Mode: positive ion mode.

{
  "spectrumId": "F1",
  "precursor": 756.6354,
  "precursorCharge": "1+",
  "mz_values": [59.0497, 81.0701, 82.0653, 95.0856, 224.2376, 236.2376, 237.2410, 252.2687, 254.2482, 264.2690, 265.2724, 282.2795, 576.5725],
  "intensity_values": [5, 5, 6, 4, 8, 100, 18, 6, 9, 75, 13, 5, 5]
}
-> Lipid: HexCer 38:1;O2 (C44H85NO8, [M+H]+). Only the total of carbons and double bonds is known. Elutes at 6.0 min.
Annotated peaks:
- m/z 576.5725 C38H74NO2+ (loss of C6H12O6)
- m/z 282.2795 C18H36NO+
- m/z 264.2690 C18H34N+
- m/z 254.2482 C16H32NO+
- m/z 252.2687 C17H34N+
- m/z 236.2376 C16H30N+
- m/z 224.2376 C15H30N+
- m/z 95.0856 C7H11+
- m/z 82.0653 C5H8N+
- m/z 81.0701 C6H9+
- m/z 59.0497 C3H7O+

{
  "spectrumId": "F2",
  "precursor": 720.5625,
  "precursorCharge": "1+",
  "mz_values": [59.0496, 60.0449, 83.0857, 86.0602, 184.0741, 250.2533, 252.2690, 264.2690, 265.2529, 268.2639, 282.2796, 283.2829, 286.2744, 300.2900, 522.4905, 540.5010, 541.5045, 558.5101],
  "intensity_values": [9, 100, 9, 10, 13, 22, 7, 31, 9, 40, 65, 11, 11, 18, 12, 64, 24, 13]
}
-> [M+H]+ of HexCer 33:0;O4, C39H77NO10. Elutes at 6.1 min.
Annotated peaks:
- m/z 558.5101 C33H68NO5+ (loss of C6H10O5)
- m/z 540.5010 C33H66NO4+ (loss of C6H12O6)
- m/z 522.4905 C33H64NO3+ (loss of C6H14O7)
- m/z 300.2900 C18H38NO2+
- m/z 286.2744 C17H36NO2+
- m/z 282.2796 C18H36NO+
- m/z 268.2639 C17H34NO+
- m/z 265.2529 C18H33O+
- m/z 264.2690 C18H34N+
- m/z 252.2690 C17H34N+
- m/z 250.2533 C17H32N+
- m/z 184.0741 C9H12O4+•
- m/z 86.0602 C4H8NO+
- m/z 83.0857 C6H11+
- m/z 60.0449 C2H6NO+
- m/z 59.0496 C3H7O+

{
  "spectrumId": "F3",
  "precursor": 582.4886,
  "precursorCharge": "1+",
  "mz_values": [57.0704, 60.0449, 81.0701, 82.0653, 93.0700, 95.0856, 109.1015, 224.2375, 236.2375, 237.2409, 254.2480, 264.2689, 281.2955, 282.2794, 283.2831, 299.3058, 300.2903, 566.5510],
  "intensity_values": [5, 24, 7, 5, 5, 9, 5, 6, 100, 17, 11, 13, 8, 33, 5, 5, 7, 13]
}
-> C38H64NO3+ fits the precursor and fragments; [M+H]+ of C38H63NO3. Structure not assigned. Elutes at 6.2 min.
Annotated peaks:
- m/z 300.2903 C18H38NO2+
- m/z 282.2794 C18H36NO+
- m/z 264.2689 C18H34N+
- m/z 254.2480 C16H32NO+
- m/z 236.2375 C16H30N+
- m/z 224.2375 C15H30N+
- m/z 109.1015 C8H13+
- m/z 95.0856 C7H11+
- m/z 93.0700 C7H9+
- m/z 82.0653 C5H8N+
- m/z 81.0701 C6H9+
- m/z 60.0449 C2H6NO+
- m/z 57.0704 C4H9+

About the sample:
Species: Mus musculus
Instrument: Q-Exactive
Preparation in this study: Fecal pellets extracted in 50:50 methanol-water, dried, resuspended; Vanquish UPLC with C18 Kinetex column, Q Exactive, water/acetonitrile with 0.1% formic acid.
Material: feces
Title: assorted dataset
